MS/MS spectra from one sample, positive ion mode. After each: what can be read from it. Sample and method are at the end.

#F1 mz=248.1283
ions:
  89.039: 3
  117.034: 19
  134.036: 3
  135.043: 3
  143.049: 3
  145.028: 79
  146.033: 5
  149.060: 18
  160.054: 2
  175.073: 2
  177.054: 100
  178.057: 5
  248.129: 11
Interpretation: Ion formula C14H18NO3+; adduct and structure open. Class: Cinnamic acids and derivatives. Estimated probability 1.00. Observed at 1.7 min.
Peak formulas, by exact mass: m/z 117.034 C8H5O+ | m/z 145.028 C9H5O2+ | m/z 149.060 C9H9O2+ loss of C5H9NO | m/z 177.054 C10H9O3+ loss of C4H9N | m/z 248.129 C14H18NO3+ precursor

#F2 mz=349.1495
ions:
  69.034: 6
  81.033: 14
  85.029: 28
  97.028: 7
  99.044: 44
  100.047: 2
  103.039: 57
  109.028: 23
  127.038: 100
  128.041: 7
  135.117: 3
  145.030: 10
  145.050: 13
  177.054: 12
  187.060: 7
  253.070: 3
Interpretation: Ion formula C15H25O9+; adduct and structure open. Estimated probability 1.00. Observed at 2.7 min.
Structure candidates for C15H26O10 [M+H-H2O]+, most likely first: CC(C)OC1OC(COC(=O)CC(C)(O)CC(=O)O)C(O)C(O)C1O, p=0.30 | CC(C)OC1OC(CO)C(OC(=O)CC(C)(O)CC(=O)O)C(O)C1O, p=0.07 | not listed, p=0.63
Peak formulas, by exact mass: m/z 69.034 C4H5O+ | m/z 81.033 C5H5O+ | m/z 85.029 C4H5O2+ | m/z 97.028 C5H5O2+ | m/z 99.044 C5H7O2+ | m/z 103.039 C4H7O3+ | m/z 109.028 C6H5O2+ | m/z 127.038 C6H7O3+ | m/z 145.050 C6H9O4+ | m/z 177.054 C10H9O3+ | m/z 187.060 C8H11O5+

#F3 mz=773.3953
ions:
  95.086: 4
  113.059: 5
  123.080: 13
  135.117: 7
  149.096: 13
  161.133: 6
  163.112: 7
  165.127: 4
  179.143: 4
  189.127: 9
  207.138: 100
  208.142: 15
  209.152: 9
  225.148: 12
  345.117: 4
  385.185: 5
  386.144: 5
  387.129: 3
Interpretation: Ion formula C38H61O16+; adduct and structure open. Estimated probability 0.98. Observed at 3.2 min.
Structure candidates for C19H30O8 [2M+H]+, most likely first: CC1=C(C=CC(C)O)C(C)(C)CC(OC2OC(CO)C(O)C(O)C2O)C1=O (in silico), p=0.13 | Apocynoside I, CC(O)C=CC1C(COC2OC(CO)C(O)C(O)C2O)=CC(=O)CC1(C)C, p=0.05 | CC1=CC(=O)CC(C)(C)C1=CC(O)C(C)OC1OC(CO)C(O)C(O)C1O, p=0.04 | CC1=C(C=CC(C)OC2OC(CO)C(O)C(O)C2O)C(C)(C)CC(O)C1=O, p=0.04 | not listed, p=0.74
Peak formulas, by exact mass: m/z 95.086 C7H11+ | m/z 113.059 C6H9O2+ | m/z 123.080 C8H11O+ | m/z 135.117 C10H15+ | m/z 149.096 C10H13O+ | m/z 161.133 C12H17+ | m/z 163.112 C11H15O+ | m/z 165.127 C11H17O+ | m/z 189.127 C13H17O+ | m/z 207.138 C13H19O2+ | m/z 225.148 C13H21O3+ | m/z 385.185 C19H29O8+

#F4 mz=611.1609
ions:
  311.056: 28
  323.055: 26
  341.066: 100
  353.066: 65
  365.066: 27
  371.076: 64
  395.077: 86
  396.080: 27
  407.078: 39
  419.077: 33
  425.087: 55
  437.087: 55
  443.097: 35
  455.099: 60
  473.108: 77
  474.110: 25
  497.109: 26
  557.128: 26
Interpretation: Ion formula C27H31O16+; adduct and structure open. Estimated probability 1.00. Observed at 3.2 min.
Peak formulas, by exact mass: m/z 311.056 C17H11O6+ | m/z 323.055 C18H11O6+ | m/z 341.066 C18H13O7+ | m/z 353.066 C19H13O7+ | m/z 371.076 C19H15O8+ | m/z 443.097 C22H19O10+ | m/z 473.108 C23H21O11+ | m/z 497.109 C25H21O11+ | m/z 557.128 C27H25O13+ loss of 3 H2O

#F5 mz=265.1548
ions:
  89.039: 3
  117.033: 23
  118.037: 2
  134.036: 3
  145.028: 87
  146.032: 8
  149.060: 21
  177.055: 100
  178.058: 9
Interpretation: Feruloylputrescine, C14H20N2O3, [M+H]+, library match (level 2). SMILES COc1cc(C=CC(=O)NCCCCN)ccc1O. Belongs to Phenylpropanoids and polyketides > Cinnamic acids and derivatives. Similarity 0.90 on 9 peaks. Observed at 1.7 min.
Peak formulas, by exact mass: m/z 89.039 C7H5+ | m/z 117.033 C8H5O+ | m/z 145.028 C9H5O2+ | m/z 149.060 C9H9O2+ | m/z 177.055 C10H9O3+ feruloyl acylium

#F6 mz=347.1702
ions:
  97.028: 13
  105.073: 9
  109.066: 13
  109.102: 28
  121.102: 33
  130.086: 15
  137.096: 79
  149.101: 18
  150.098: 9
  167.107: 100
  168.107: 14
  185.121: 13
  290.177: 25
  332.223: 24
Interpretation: Ion formula C16H27O8+; adduct and structure open. Estimated probability 0.94. Observed at 1.6 min.
Structure candidates for C16H26O8 [M+H]+, most likely first: Jasminoside B, CC1(C)CC(=O)C=C(COC2OC(CO)C(O)C(O)C2O)C1CO, p=0.13 | CC1=CCC(C(C)(O)COC2OC(CO)C(O)C(O)C2O)CC1=O, p=0.04 | CC1(C)CC(=O)C=C(COCC2OC(O)C(O)C(O)C2O)C1CO, p=0.03 | not listed, p=0.80
Peak formulas, by exact mass: m/z 97.028 C5H5O2+ | m/z 109.102 C8H13+ | m/z 137.096 C9H13O+ | m/z 167.107 C10H15O2+

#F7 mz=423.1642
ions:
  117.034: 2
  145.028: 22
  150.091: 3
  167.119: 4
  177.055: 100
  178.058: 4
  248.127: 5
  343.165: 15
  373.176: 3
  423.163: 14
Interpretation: Ion formula C19H28NaO9+; adduct and structure open. Another ion of the same compound would help confirm this. Estimated probability 0.90. Observed at 2.1 min.
Peak formulas, by exact mass: m/z 145.028 C9H5O2+ | m/z 177.055 C10H9O3+ | m/z 423.163 C19H28NaO9+ precursor

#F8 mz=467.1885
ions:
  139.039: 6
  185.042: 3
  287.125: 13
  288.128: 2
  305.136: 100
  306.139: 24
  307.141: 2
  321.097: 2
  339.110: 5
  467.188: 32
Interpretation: C21H32NaO10+; most likely C21H32O10 as [M+Na]+. No structure assigned. Estimated probability 0.98. Observed at 1.5 min.
Peak formulas, by exact mass: m/z 139.039 C7H7O3+ | m/z 287.125 C15H20NaO4+ | m/z 305.136 C15H22NaO5+ | m/z 467.188 C21H32NaO10+ precursor

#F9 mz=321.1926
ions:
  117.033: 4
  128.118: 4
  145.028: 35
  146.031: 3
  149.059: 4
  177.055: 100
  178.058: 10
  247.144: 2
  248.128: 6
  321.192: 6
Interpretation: C16H25N4O3+; most likely C16H24N4O3 as [M+H]+. No structure assigned. Class: Cinnamic acids and derivatives. Estimated probability 0.98. Observed at 3.3 min.
Structure candidates for C16H24N4O3 [M+H]+, most likely first: CN=C(N)NCCCCNC(=O)C=Cc1ccc(O)c(OC)c1 (in silico), p=0.20 | not listed, p=0.80
Peak formulas, by exact mass: m/z 145.028 C9H5O2+ | m/z 149.059 C9H9O2+ | m/z 177.055 C10H9O3+ | m/z 248.128 C14H18NO3+ loss of C2H7N3 | m/z 321.192 C16H25N4O3+ precursor

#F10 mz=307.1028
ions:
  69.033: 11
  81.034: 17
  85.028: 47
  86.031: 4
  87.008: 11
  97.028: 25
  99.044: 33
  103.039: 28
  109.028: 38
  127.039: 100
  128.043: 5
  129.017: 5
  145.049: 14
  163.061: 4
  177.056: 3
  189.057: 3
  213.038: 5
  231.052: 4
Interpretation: Ion formula C12H19O9+; adduct and structure open. Estimated probability 1.00. Observed at 3.0 min.
Peak formulas, by exact mass: m/z 69.033 C4H5O+ | m/z 81.034 C5H5O+ | m/z 85.028 C4H5O2+ | m/z 87.008 C3H3O3+ | m/z 97.028 C5H5O2+ | m/z 99.044 C5H7O2+ | m/z 103.039 C4H7O3+ | m/z 109.028 C6H5O2+ | m/z 127.039 C6H7O3+ | m/z 145.049 C6H9O4+ | m/z 213.038 C9H9O6+ loss of C3H10O3

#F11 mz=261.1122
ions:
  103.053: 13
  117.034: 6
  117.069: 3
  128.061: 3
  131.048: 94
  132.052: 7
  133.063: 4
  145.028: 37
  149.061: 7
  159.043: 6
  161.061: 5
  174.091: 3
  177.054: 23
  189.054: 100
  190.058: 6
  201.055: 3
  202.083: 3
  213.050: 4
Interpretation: Ion formula C15H17O4+; adduct and structure open. Class: Coumarins and derivatives. Estimated probability 1.00. Observed at 2.4 min.
Peak formulas, by exact mass: m/z 103.053 C8H7+ | m/z 117.034 C8H5O+ | m/z 131.048 C9H7O+ | m/z 145.028 C9H5O2+ | m/z 159.043 C10H7O2+ | m/z 177.054 C10H9O3+ loss of C5H8O | m/z 189.054 C11H9O3+ loss of C4H8O

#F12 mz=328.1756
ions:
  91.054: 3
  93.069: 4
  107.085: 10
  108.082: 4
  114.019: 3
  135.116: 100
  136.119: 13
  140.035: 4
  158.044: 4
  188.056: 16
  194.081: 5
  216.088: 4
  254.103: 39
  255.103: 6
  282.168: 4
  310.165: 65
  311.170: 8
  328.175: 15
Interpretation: C16H26NO6+; most likely C16H25NO6 as [M+H]+. No structure assigned. Estimated probability 0.86. Observed at 3.1 min.
Peak formulas, by exact mass: m/z 93.069 C7H9+ | m/z 107.085 C8H11+ | m/z 135.116 C10H15+ | m/z 140.035 C6H6NO3+ | m/z 188.056 C7H10NO5+ | m/z 194.081 C10H12NO3+ | m/z 254.103 C12H16NO5+ loss of C4H10O | m/z 310.165 C16H24NO5+ loss of H2O | m/z 328.175 C16H26NO6+ precursor

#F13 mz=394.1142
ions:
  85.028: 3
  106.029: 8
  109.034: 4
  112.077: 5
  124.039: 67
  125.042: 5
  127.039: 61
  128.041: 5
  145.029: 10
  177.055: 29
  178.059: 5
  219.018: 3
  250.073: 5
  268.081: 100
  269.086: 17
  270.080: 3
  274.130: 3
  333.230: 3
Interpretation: C18H20NO9+; most likely C18H19NO9 as [M+H]+. No structure assigned. Estimated probability 0.97. Observed at 1.7 min.
Structure candidates for C18H19NO9 [M+H]+, most likely first: Cc1occc(=O)c1OC1OC(COC(=O)c2cccnc2)C(O)C(O)C1O (in silico), p=0.23 | not listed, p=0.77
Peak formulas, by exact mass: m/z 106.029 C6H4NO+ | m/z 124.039 C6H6NO2+ | m/z 127.039 C6H7O3+ | m/z 145.029 C9H5O2+ | m/z 177.055 C10H9O3+ | m/z 268.081 C12H14NO6+

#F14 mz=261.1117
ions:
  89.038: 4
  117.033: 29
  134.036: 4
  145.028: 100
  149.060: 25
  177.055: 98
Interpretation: Ion formula C15H17O4+; adduct and structure open. Class: Cinnamic acids and derivatives. Estimated probability 1.00. Observed at 1.8 min.
Peak formulas, by exact mass: m/z 89.038 C7H5+ | m/z 117.033 C8H5O+ | m/z 145.028 C9H5O2+ | m/z 149.060 C9H9O2+ | m/z 177.055 C10H9O3+ loss of C5H8O

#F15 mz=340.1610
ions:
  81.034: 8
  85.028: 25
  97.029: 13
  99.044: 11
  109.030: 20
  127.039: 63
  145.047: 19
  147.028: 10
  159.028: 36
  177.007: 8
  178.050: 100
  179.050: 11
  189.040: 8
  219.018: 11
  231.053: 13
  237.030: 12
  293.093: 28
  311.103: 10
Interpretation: Ion formula C13H26NO9+; adduct and structure open. Estimated probability 0.96. Observed at 3.2 min.
Peak formulas, by exact mass: m/z 85.028 C4H5O2+ | m/z 97.029 C5H5O2+ | m/z 99.044 C5H7O2+ | m/z 127.039 C6H7O3+ | m/z 159.028 C6H7O5+ | m/z 178.050 C9H8NO3+

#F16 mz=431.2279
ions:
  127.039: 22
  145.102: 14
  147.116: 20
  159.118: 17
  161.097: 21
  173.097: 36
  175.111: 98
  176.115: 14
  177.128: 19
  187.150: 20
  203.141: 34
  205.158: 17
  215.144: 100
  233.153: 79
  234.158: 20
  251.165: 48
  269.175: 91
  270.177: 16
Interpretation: C21H35O9+; most likely C21H34O9 as [M+H]+. No structure assigned. Class: Prenol lipids. Estimated probability 0.98. Observed at 2.9 min.
Peak formulas, by exact mass: m/z 127.039 C6H7O3+ | m/z 147.116 C11H15+ | m/z 173.097 C12H13O+ | m/z 175.111 C12H15O+ | m/z 177.128 C12H17O+ | m/z 205.158 C14H21O+ | m/z 215.144 C15H19O+ | m/z 233.153 C15H21O2+ | m/z 251.165 C15H23O3+ | m/z 269.175 C15H25O4+

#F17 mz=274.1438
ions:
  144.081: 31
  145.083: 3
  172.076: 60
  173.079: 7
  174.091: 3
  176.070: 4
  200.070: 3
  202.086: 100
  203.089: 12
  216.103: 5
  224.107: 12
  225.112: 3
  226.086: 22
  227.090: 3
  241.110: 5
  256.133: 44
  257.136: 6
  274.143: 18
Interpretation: C16H20NO3+; most likely C16H19NO3 as [M+H]+. No structure assigned. Class: Quinolines and derivatives. Estimated probability 0.93. Observed at 3.2 min.
Structure candidates, most likely first: COc1c(CC2OC2(C)C)c(=O)n(C)c2ccccc12 as [M+H]+, p=0.14 | Edulinine, COc1c(CC(O)C(C)(C)O)c(=O)n(C)c2ccccc12 as [M+H-H2O]+, p=0.11 | Orijanone, COc1c(CC(=O)C(C)C)c(=O)n(C)c2ccccc12 as [M+H]+, p=0.11 | COc1c2c(nc3c(C)cccc13)OC(C(C)(C)O)C2 as [M+H]+ (in silico), p=0.06 | not listed, p=0.58
Peak formulas, by exact mass: m/z 144.081 C10H10N+ | m/z 172.076 C11H10NO+ | m/z 176.070 C10H10NO2+ loss of C6H10O | m/z 202.086 C12H12NO2+ loss of C4H8O | m/z 224.107 C15H14NO+ loss of CH6O2 | m/z 226.086 C14H12NO2+ loss of C2H8O | m/z 256.133 C16H18NO2+ loss of H2O | m/z 274.143 C16H20NO3+ precursor

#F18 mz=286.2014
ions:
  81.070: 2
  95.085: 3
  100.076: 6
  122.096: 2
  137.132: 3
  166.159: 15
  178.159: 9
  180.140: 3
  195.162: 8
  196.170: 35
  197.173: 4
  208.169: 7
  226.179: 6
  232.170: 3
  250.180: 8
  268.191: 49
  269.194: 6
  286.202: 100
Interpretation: Ion formula C15H28NO4+; adduct and structure open. Estimated probability 0.98. Observed at 3.4 min.
Peak formulas, by exact mass: m/z 81.070 C6H9+ | m/z 95.085 C7H11+ | m/z 100.076 C5H10NO+ | m/z 122.096 C8H12N+ | m/z 137.132 C10H17+ | m/z 166.159 C11H20N+ | m/z 178.159 C12H20N+ | m/z 196.170 C12H22NO+ loss of C3H6O3 | m/z 208.169 C13H22NO+ loss of C2H6O3 | m/z 226.179 C13H24NO2+ loss of C2H4O2 | m/z 232.170 C15H22NO+ loss of 3 H2O | m/z 250.180 C15H24NO2+ loss of 2 H2O | m/z 268.191 C15H26NO3+ loss of H2O | m/z 286.202 C15H28NO4+ precursor

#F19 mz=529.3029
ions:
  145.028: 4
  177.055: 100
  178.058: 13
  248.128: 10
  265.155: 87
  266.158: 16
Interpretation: Ion formula C28H41N4O6+; adduct and structure open. Class: Cinnamic acids and derivatives. Estimated probability 0.99. Observed at 1.7 min.
Peak formulas, by exact mass: m/z 177.055 C10H9O3+ | m/z 248.128 C14H18NO3+ | m/z 265.155 C14H21N2O3+

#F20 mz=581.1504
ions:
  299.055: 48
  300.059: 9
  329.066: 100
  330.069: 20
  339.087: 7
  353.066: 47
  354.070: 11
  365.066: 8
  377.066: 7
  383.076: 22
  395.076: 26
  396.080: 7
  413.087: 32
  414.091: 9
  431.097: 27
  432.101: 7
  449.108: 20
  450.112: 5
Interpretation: Ion formula C26H29O15+; adduct and structure open. Class: Flavonoids. Estimated probability 1.00. Observed at 3.5 min.
Peak formulas, by exact mass: m/z 299.055 C16H11O6+ | m/z 329.066 C17H13O7+ | m/z 339.087 C19H15O6+ | m/z 353.066 C19H13O7+ | m/z 383.076 C20H15O8+ | m/z 413.087 C21H17O9+ | m/z 431.097 C21H19O10+ | m/z 449.108 C21H21O11+

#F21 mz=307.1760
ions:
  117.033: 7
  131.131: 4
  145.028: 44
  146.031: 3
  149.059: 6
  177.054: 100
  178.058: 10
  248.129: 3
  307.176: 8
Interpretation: C15H22N4O3, [M+H]+: Feruloyl agmatine or an isomer (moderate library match). COc1cc(C=CC(=O)NCCCCN=C(N)N)ccc1O. Class: Cinnamic acids and derivatives. Observed at 1.7 min.
Peak formulas, by exact mass: m/z 117.033 C8H5O+ | m/z 145.028 C9H5O2+ | m/z 149.059 C9H9O2+ | m/z 177.054 C10H9O3+ | m/z 248.129 C14H18NO3+ loss of CH5N3 | m/z 307.176 C15H23N4O3+ precursor

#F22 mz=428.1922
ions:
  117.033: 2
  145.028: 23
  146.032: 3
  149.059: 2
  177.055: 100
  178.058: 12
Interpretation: Ion formula C20H30NO9+; adduct and structure open. Estimated probability 0.94. Observed at 3.0 min.
Peak formulas, by exact mass: m/z 145.028 C9H5O2+ | m/z 177.055 C10H9O3+

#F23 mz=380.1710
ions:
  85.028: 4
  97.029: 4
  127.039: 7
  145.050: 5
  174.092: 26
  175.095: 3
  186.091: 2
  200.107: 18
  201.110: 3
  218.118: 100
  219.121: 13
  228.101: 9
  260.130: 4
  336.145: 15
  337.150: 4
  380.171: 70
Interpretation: C19H26NO7+; most likely C19H25NO7 as [M+H]+. No structure assigned. Estimated probability 0.97. Observed at 2.6 min.
Peak formulas, by exact mass: m/z 127.039 C6H7O3+ | m/z 145.050 C6H9O4+ | m/z 174.092 C11H12NO+ | m/z 200.107 C13H14NO+ | m/z 218.118 C13H16NO2+ | m/z 228.101 C14H14NO2+ | m/z 336.145 C17H22NO6+ loss of C2H4O | m/z 380.171 C19H26NO7+ precursor

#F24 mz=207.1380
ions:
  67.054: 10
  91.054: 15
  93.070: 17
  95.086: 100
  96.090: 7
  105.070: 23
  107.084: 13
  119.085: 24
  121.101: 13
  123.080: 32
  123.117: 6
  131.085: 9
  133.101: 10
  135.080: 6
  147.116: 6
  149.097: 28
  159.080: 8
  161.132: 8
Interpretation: Ion formula C13H19O2+; adduct and structure open. Estimated probability 1.00. Observed at 3.2 min.
Peak formulas, by exact mass: m/z 67.054 C5H7+ | m/z 91.054 C7H7+ | m/z 93.070 C7H9+ | m/z 95.086 C7H11+ | m/z 105.070 C8H9+ | m/z 107.084 C8H11+ | m/z 119.085 C9H11+ loss of C4H8O2 | m/z 121.101 C9H13+ loss of C4H6O2 | m/z 123.080 C8H11O+ loss of C5H8O | m/z 123.117 C9H15+ loss of C4H4O2 | m/z 131.085 C10H11+ loss of C3H8O2 | m/z 133.101 C10H13+ loss of C3H6O2 | m/z 135.080 C9H11O+ loss of C4H8O | m/z 147.116 C11H15+ loss of C2H4O2 | m/z 149.097 C10H13O+ loss of C3H6O | m/z 159.080 C11H11O+ loss of C2H8O | m/z 161.132 C12H17+ loss of CH2O2

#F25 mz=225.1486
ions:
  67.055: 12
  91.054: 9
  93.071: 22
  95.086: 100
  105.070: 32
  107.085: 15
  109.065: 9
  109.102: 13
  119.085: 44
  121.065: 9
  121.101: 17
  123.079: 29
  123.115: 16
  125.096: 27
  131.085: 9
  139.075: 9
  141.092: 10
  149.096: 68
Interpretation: Ion formula C13H21O3+; adduct and structure open. Estimated probability 1.00. Observed at 3.2 min.
Peak formulas, by exact mass: m/z 67.055 C5H7+ | m/z 91.054 C7H7+ | m/z 95.086 C7H11+ | m/z 105.070 C8H9+ | m/z 107.085 C8H11+ | m/z 109.065 C7H9O+ | m/z 109.102 C8H13+ | m/z 119.085 C9H11+ | m/z 121.065 C8H9O+ | m/z 121.101 C9H13+ | m/z 125.096 C8H13O+ | m/z 131.085 C10H11+ loss of C3H10O3 | m/z 139.075 C8H11O2+ loss of C5H10O | m/z 149.096 C10H13O+ loss of C3H8O2

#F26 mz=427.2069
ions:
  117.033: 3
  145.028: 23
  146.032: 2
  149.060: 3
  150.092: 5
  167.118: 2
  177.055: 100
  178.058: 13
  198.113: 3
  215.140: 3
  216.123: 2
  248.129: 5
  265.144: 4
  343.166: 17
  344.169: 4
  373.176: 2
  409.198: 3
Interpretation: C20H31N2O8+; most likely C20H30N2O8 as [M+H]+. No structure assigned. Class: Cinnamic acids and derivatives. Estimated probability 0.95. Observed at 1.7 min.
Structure candidates for C20H30N2O8 [M+H]+, most likely first: COc1cc(C=CC(=O)NCCCCNCC(=O)C(O)C(O)C(O)CO)ccc1O (in silico), p=0.21 | not listed, p=0.79
Peak formulas, by exact mass: m/z 145.028 C9H5O2+ | m/z 150.092 C9H12NO+ | m/z 177.055 C10H9O3+ | m/z 343.166 C19H23N2O4+ loss of CH8O4

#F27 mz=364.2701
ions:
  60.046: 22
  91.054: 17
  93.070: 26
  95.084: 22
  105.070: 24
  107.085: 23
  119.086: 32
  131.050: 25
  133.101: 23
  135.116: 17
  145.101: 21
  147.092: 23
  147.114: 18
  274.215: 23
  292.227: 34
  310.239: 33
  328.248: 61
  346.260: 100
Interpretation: C18H38NO6+; most likely C18H37NO6 as [M+H]+. No structure assigned. Estimated probability 0.98. Observed at 3.1 min.
Structure candidates for C18H37NO6 [M+H]+, most likely first: OCCCC(O)CCCCCCCCC(O)C1NC(CO)C(O)C1O, p=0.23 | OCCCC(O)C(O)CCCCCCCCC1NC(CO)C(O)C1O, p=0.03 | OCCCCC(O)CCC(O)CCCCCC1NC(CO)C(O)C1O (in silico), p=0.03 | OCCCCC(O)CCCCCCCC(O)C1NC(CO)C(O)C1O (in silico), p=0.03 | not listed, p=0.68
Peak formulas, by exact mass: m/z 91.054 C7H7+ | m/z 93.070 C7H9+ | m/z 95.084 C7H11+ | m/z 105.070 C8H9+ | m/z 107.085 C8H11+ | m/z 119.086 C9H11+ | m/z 133.101 C10H13+ | m/z 135.116 C10H15+ | m/z 145.101 C11H13+ | m/z 274.215 C18H28NO+ loss of H10O5 | m/z 292.227 C18H30NO2+ loss of H8O4 | m/z 328.248 C18H34NO4+ loss of 2 H2O | m/z 346.260 C18H36NO5+ loss of H2O

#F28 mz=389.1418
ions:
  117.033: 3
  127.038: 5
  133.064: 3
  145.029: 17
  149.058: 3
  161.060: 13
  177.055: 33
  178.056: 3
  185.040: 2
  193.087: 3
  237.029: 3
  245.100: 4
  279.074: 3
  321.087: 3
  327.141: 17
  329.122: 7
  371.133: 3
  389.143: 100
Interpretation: C15H26NaO10+; most likely C15H26O10 as [M+Na]+. No structure assigned. Estimated probability 0.96. Observed at 2.7 min.
Structure candidates for C15H26O10 [M+Na]+, most likely first: CC(C)OC1OC(COC(=O)CC(C)(O)CC(=O)O)C(O)C(O)C1O, p=0.21 | CC(C)OC1OC(CO)C(OC(=O)CC(C)(O)CC(=O)O)C(O)C1O, p=0.05 | not listed, p=0.74
Peak formulas, by exact mass: m/z 117.033 C8H5O+ | m/z 127.038 C6H7O3+ | m/z 133.064 C9H9O+ | m/z 145.029 C9H5O2+ | m/z 149.058 C7H10NaO2+ | m/z 161.060 C10H9O2+ | m/z 177.055 C10H9O3+ | m/z 193.087 C11H13O3+ | m/z 245.100 C9H18NaO6+ | m/z 327.141 C14H24NaO7+ loss of CH2O3 | m/z 329.122 C15H21O8+ loss of H5NaO2 | m/z 389.143 C15H26NaO10+ precursor

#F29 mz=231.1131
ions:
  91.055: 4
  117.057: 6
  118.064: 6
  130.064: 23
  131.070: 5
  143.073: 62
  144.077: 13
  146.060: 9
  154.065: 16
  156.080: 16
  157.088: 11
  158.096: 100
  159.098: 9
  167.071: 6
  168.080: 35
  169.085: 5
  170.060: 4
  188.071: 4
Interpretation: [M+H]+ of Tetrahydroharman-3-carboxylic acid (C13H14N2O2); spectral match. CC1NC(C(=O)O)Cc2c1[nH]c1ccccc21. (Alkaloids and derivatives / Harmala alkaloids). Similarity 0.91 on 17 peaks. Observed at 1.8 min.
Peak formulas, by exact mass: m/z 91.055 C7H7+ | m/z 118.064 C8H8N+ | m/z 130.064 C9H8N+ indolylmethyl (quinolinium) | m/z 143.073 C10H9N+• | m/z 146.060 C9H8NO+ loss of C4H7NO | m/z 154.065 C11H8N+ loss of C2H7NO2 | m/z 156.080 C11H10N+ loss of C2H5NO2 | m/z 157.088 C11H11N+• | m/z 158.096 C11H12N+ loss of C2H3NO2 | m/z 168.080 C12H10N+ loss of CH5NO2

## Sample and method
Source given for the study: food metagenome
Mass spectrometer: maXis
Study design: Global FoodOmics survey of fruit and vegetable metabolomes from many different foods, extracted with ethanol and profiled by untargeted LC-MS/MS. Each food item is a separate sample, with blanks and a standard mix as controls.
Extract: ethanol
Method: dilution 1x
Title: GFOP - Food - Plate16 fruit/veg
